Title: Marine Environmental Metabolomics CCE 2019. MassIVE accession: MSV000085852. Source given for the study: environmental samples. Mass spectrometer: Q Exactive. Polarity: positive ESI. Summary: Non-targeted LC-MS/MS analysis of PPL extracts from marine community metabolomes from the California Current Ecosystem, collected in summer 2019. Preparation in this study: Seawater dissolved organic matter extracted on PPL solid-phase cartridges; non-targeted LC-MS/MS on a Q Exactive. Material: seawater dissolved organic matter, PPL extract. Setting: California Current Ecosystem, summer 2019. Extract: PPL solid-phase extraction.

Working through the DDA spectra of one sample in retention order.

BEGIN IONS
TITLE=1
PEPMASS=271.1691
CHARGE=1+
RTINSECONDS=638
271.1696 100 C18H23O2+ precursor
229.1587 33 C16H21O+ loss of C2H2O
133.1014 10
253.1588 10 C18H21O+ loss of H2O
145.1009 7
225.1635 7
187.1479 7 C14H19+ loss of C4H4O2
95.0861 7 C7H11+
215.1063 7
213.1274 7 C15H17O+ loss of C3H6O
END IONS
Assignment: Composition C18H23O2+; not identified further.

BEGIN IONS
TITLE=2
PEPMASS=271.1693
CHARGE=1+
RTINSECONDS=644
271.1696 100 C18H23O2+ precursor
149.0598 22 C9H9O2+
215.1436 17 C15H19O+ loss of C3H4O
229.1587 11 C16H21O+ loss of C2H2O
215.1077 8 C14H15O2+ loss of C4H8
133.1010 8
211.1482 7 C16H19+ loss of C2H4O2
173.0963 7 C12H13O+ loss of C6H10O
145.1012 6
213.1277 6 C15H17O+ loss of C3H6O
END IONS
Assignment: Composition C18H23O2+; not identified further.

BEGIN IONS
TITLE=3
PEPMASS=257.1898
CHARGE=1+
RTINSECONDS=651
257.1900 100 C18H25O+ precursor
201.1274 13 C14H17O+ loss of C4H8
187.1120 11 C13H15O+ loss of C5H10
173.1329 7 C13H17+ loss of C5H8O
239.1795 7 C18H23+ loss of H2O
197.1332 5 C15H17+ loss of C3H8O
199.1483 5 C15H19+ loss of C3H6O
159.1168 5 C12H15+ loss of C6H10O
145.1011 4
109.1013 4 C8H13+
END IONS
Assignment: Composition C18H25O+; not identified further.

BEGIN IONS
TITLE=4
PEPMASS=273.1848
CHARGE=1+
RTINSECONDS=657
273.1852 100 C18H25O2+ precursor
149.0598 20 C9H9O2+
175.1485 12 C13H19+ loss of C5H6O2
85.0290 12 C4H5O2+
105.0703 11 C8H9+
119.0857 10 C9H11+
231.1745 9 C16H23O+ loss of C2H2O
135.1167 9 C10H15+
125.0602 8 C7H9O2+
133.1013 8
END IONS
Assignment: Composition C18H25O2+; not identified further.

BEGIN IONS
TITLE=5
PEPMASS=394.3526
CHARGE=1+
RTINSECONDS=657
89.0603 100
195.1228 68 C8H19O5+
133.0861 53
377.3261 43
85.1018 23 C6H13+
149.0235 23
117.0551 17 C5H9O3+
177.1121 12
151.0966 9 C6H15O4+
107.0708 5 C4H11O3+
END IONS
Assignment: Likely formula C21H44O5 ([M+NH4]+, ion C21H48NO5+). Class: Organooxygen compounds.
Candidates for C21H44O5 [M+NH4]+, with the chance of each: 2-[2-[2-(2-tridecoxyethoxy)ethoxy]ethoxy]ethanol, CCCCCCCCCCCCCOCCOCCOCCOCCO (13%) | 2-[2-[2-(2-tridecan-7-yloxyethoxy)ethoxy]ethoxy]ethanol, CCCCCCC(CCCCCC)OCCOCCOCCOCCO (6%) | CCCCCCCCCCCC(C)OCCOCCOCCOCCO (in silico) (4%) | none of these (77%)

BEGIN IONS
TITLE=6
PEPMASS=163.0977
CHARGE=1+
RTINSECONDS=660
122.0716 100 C6H8N3+ loss of C2H3N
163.0980 92 C8H11N4+ precursor
136.0871 40 C7H10N3+ loss of HCN
82.0531 37
123.0793 35 C6H9N3+•
81.0453 34 C4H5N2+ loss of C4H6N2
97.0765 17 C5H9N2+ loss of C3H2N2
95.0608 14 C5H7N2+ loss of C3H4N2
140.0821 14
121.0764 5 C7H9N2+ loss of CH2N2
END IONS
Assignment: Composition C8H11N4+; not identified further.

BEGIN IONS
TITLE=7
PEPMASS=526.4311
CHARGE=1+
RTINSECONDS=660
89.0603 100
133.0861 78
327.2014 38
177.1123 17
283.1752 4 C12H27O7+
END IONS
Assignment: Likely formula C27H56O8 ([M+NH4]+, ion C27H60NO8+).
Candidates for C27H56O8 [M+NH4]+, with the chance of each: CCCCCCCCCCCCCOCCOCCOCCOCCOCCOCCOCCO (19%) | CCCCCCCCCCCC(C)OCCOCCOCCOCCOCCOCCOCCO (in silico) (10%) | none of these (71%)

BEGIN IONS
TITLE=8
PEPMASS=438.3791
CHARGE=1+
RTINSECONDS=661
89.0603 100
133.0861 66
239.1490 65 C10H23O6+
177.1124 10
85.1019 7 C6H13+
421.3539 6 C23H49O6+ loss of NH3
151.0966 5 C6H15O4+
195.1225 4 C8H19O5+
END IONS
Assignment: Likely formula C23H48O6 ([M+NH4]+, ion C23H52NO6+).
Candidates for C23H48O6 [M+NH4]+, with the chance of each: 2-[2-[2-[2-(2-tridecoxyethoxy)ethoxy]ethoxy]ethoxy]ethanol, CCCCCCCCCCCCCOCCOCCOCCOCCOCCO (22%) | CCCCCCCCCCCC(C)OCCOCCOCCOCCOCCO (in silico) (5%) | none of these (73%)
